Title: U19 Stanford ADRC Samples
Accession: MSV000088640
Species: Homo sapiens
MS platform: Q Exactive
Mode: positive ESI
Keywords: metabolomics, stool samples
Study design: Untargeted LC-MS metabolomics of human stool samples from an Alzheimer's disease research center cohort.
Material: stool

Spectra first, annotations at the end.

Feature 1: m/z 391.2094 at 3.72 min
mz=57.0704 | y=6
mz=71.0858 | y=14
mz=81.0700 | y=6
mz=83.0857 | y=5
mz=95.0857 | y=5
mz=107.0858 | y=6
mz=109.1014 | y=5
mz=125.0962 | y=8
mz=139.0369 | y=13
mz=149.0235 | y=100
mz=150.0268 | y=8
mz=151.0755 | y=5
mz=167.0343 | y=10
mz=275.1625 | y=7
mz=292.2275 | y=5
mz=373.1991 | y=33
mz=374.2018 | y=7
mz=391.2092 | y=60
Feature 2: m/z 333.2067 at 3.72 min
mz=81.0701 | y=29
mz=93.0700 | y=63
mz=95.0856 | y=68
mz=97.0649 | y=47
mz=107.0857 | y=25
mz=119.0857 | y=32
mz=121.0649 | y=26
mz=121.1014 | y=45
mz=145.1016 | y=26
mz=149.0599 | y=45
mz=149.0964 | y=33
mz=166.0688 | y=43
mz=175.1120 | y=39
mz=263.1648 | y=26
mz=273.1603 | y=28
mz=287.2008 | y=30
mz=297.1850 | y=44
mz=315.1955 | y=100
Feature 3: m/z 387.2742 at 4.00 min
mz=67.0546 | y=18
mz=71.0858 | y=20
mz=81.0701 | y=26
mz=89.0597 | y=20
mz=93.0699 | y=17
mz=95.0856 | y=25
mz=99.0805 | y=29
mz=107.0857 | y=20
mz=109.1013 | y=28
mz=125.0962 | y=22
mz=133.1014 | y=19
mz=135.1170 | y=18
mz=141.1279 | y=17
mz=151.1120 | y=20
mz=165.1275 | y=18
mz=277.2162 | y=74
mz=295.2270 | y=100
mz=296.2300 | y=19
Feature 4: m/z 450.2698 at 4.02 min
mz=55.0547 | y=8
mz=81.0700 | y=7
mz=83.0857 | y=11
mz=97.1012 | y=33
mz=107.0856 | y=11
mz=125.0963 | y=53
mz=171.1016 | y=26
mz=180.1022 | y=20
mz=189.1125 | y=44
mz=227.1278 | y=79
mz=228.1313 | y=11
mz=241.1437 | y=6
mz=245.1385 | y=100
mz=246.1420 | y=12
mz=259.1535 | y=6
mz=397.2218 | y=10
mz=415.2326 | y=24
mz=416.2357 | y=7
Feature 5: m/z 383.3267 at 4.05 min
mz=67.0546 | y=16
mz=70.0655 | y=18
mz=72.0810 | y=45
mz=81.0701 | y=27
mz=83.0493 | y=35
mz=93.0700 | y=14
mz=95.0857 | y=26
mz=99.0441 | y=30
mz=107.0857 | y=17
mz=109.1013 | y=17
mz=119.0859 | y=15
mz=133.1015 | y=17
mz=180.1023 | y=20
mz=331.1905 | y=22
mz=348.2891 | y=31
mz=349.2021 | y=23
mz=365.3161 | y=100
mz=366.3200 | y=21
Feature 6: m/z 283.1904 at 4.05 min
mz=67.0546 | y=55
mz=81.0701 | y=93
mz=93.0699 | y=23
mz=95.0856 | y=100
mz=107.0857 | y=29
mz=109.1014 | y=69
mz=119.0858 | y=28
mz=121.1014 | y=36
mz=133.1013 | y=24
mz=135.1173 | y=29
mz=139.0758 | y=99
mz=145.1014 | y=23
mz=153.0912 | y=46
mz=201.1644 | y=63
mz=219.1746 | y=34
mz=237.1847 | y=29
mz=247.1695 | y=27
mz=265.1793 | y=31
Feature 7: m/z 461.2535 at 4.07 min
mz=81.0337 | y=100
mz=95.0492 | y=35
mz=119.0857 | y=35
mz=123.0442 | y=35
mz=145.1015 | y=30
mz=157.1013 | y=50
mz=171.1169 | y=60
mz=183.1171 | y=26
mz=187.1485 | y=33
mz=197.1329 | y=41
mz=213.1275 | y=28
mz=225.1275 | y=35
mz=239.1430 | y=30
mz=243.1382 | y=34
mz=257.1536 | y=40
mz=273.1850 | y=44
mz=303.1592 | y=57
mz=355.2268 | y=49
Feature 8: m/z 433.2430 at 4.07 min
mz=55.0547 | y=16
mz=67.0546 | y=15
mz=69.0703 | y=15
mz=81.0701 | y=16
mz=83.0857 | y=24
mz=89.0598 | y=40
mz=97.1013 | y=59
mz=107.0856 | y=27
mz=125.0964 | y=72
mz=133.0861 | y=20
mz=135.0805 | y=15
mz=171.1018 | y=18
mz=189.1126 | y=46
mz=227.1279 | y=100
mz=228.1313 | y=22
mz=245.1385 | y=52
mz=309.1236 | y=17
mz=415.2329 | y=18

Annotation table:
1 (391.2094): Likely formula C20H32O6 ([M+Na]+, ion C20H32NaO6+).
Peaks:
  m/z 57.0704 C4H9+
  m/z 71.0858 C5H11+
  m/z 81.0700 C6H9+
  m/z 83.0857 C6H11+
  m/z 95.0857 C7H11+
  m/z 107.0858 C8H11+
  m/z 109.1014 C8H13+
  m/z 125.0962 C8H13O+
  m/z 139.0369 C5H8NaO3+
  m/z 149.0235 C8H5O3+
  m/z 151.0755 C9H11O2+
  m/z 167.0343 C8H7O4+
  m/z 275.1625 C15H24NaO3+
  m/z 373.1991 C20H30NaO5+ (H2O lost)
  m/z 391.2092 C20H32NaO6+ precursor
2 (333.2067): Composition C20H29O4+; not identified further.
Peaks:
  m/z 81.0701 C6H9+
  m/z 93.0700 C7H9+
  m/z 95.0856 C7H11+
  m/z 97.0649 C6H9O+
  m/z 107.0857 C8H11+
  m/z 119.0857 C9H11+
  m/z 121.0649 C8H9O+
  m/z 121.1014 C9H13+
  m/z 145.1016 C11H13+
  m/z 149.0599 C9H9O2+
  m/z 149.0964 C10H13O+
  m/z 175.1120 C12H15O+
  m/z 263.1648 C16H23O3+ (C4H6O lost)
  m/z 287.2008 C19H27O2+ (CH2O2 lost)
  m/z 297.1850 C20H25O2+ (2 H2O lost)
  m/z 315.1955 C20H27O3+ (H2O lost)
3 (387.2742): Likely formula C21H38O6 ([M+H]+, ion C21H39O6+).
Peaks:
  m/z 67.0546 C5H7+
  m/z 71.0858 C5H11+
  m/z 81.0701 C6H9+
  m/z 93.0699 C7H9+
  m/z 95.0856 C7H11+
  m/z 99.0805 C6H11O+
  m/z 107.0857 C8H11+
  m/z 109.1013 C8H13+
  m/z 125.0962 C8H13O+
  m/z 133.1014 C10H13+
  m/z 135.1170 C10H15+
  m/z 141.1279 C9H17O+
  m/z 151.1120 C10H15O+
  m/z 165.1275 C11H17O+
  m/z 277.2162 C18H29O2+
  m/z 295.2270 C18H31O3+ (C3H8O3 lost)
4 (450.2698): Composition C21H40NO9+; not identified further. Likely class: Glycerolipids.
Peaks:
  m/z 55.0547 C4H7+
  m/z 81.0700 C6H9+
  m/z 83.0857 C6H11+
  m/z 97.1012 C7H13+
  m/z 107.0856 C8H11+
  m/z 125.0963 C8H13O+
  m/z 171.1016 C9H15O3+
  m/z 180.1022 C10H14NO2+
  m/z 189.1125 C9H17O4+
  m/z 227.1278 C12H19O4+
  m/z 241.1437 C13H21O4+
  m/z 245.1385 C12H21O5+
  m/z 259.1535 C13H23O5+
  m/z 397.2218 C21H33O7+ (2 H2O + NH3 lost)
  m/z 415.2326 C21H35O8+ (H2O + NH3 lost)
5 (383.3267): Likely formula C22H42N2O3 ([M+H]+, ion C22H43N2O3+).
Peaks:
  m/z 67.0546 C5H7+
  m/z 70.0655 C4H8N+
  m/z 72.0810 C4H10N+
  m/z 81.0701 C6H9+
  m/z 83.0493 C5H7O+
  m/z 93.0700 C7H9+
  m/z 95.0857 C7H11+
  m/z 99.0441 C5H7O2+
  m/z 107.0857 C8H11+
  m/z 109.1013 C8H13+
  m/z 119.0859 C9H11+
  m/z 133.1015 C10H13+
  m/z 180.1023 C10H14NO2+
  m/z 348.2891 C22H38NO2+ (H2O + NH3 lost)
  m/z 365.3161 C22H41N2O2+ (H2O lost)
6 (283.1904): Composition C16H27O4+; not identified further.
Peaks:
  m/z 67.0546 C5H7+
  m/z 81.0701 C6H9+
  m/z 93.0699 C7H9+
  m/z 95.0856 C7H11+
  m/z 107.0857 C8H11+
  m/z 109.1014 C8H13+
  m/z 119.0858 C9H11+
  m/z 121.1014 C9H13+
  m/z 133.1013 C10H13+
  m/z 135.1173 C10H15+
  m/z 139.0758 C8H11O2+
  m/z 145.1014 C11H13+
  m/z 153.0912 C9H13O2+
  m/z 201.1644 C15H21+ (CH6O4 lost)
  m/z 219.1746 C15H23O+ (CH2O2 + H2O lost)
  m/z 237.1847 C15H25O2+ (CH2O2 lost)
  m/z 247.1695 C16H23O2+ (2 H2O lost)
  m/z 265.1793 C16H25O3+ (H2O lost)
7 (461.2535): Likely formula C26H36O7 ([M+H]+, ion C26H37O7+).
Peaks:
  m/z 81.0337 C5H5O+
  m/z 95.0492 C6H7O+
  m/z 119.0857 C9H11+
  m/z 123.0442 C7H7O2+
  m/z 145.1015 C11H13+
  m/z 157.1013 C12H13+
  m/z 171.1169 C13H15+
  m/z 183.1171 C14H15+
  m/z 187.1485 C14H19+
  m/z 197.1329 C15H17+
  m/z 213.1275 C15H17O+
  m/z 225.1275 C16H17O+
  m/z 239.1430 C17H19O+
  m/z 243.1382 C16H19O2+
  m/z 257.1536 C17H21O2+
  m/z 273.1850 C18H25O2+
  m/z 303.1592 C18H23O4+
  m/z 355.2268 C23H31O3+
8 (433.2430): Level 4: C21H36O9 | [M+H]+.
Peaks:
  m/z 55.0547 C4H7+
  m/z 67.0546 C5H7+
  m/z 69.0703 C5H9+
  m/z 81.0701 C6H9+
  m/z 83.0857 C6H11+
  m/z 89.0598 C4H9O2+
  m/z 97.1013 C7H13+
  m/z 107.0856 C8H11+
  m/z 125.0964 C8H13O+
  m/z 133.0861 C6H13O3+
  m/z 135.0805 C9H11O+
  m/z 171.1018 C9H15O3+
  m/z 189.1126 C9H17O4+
  m/z 227.1279 C12H19O4+
  m/z 245.1385 C12H21O5+
  m/z 415.2329 C21H35O8+ (H2O lost)
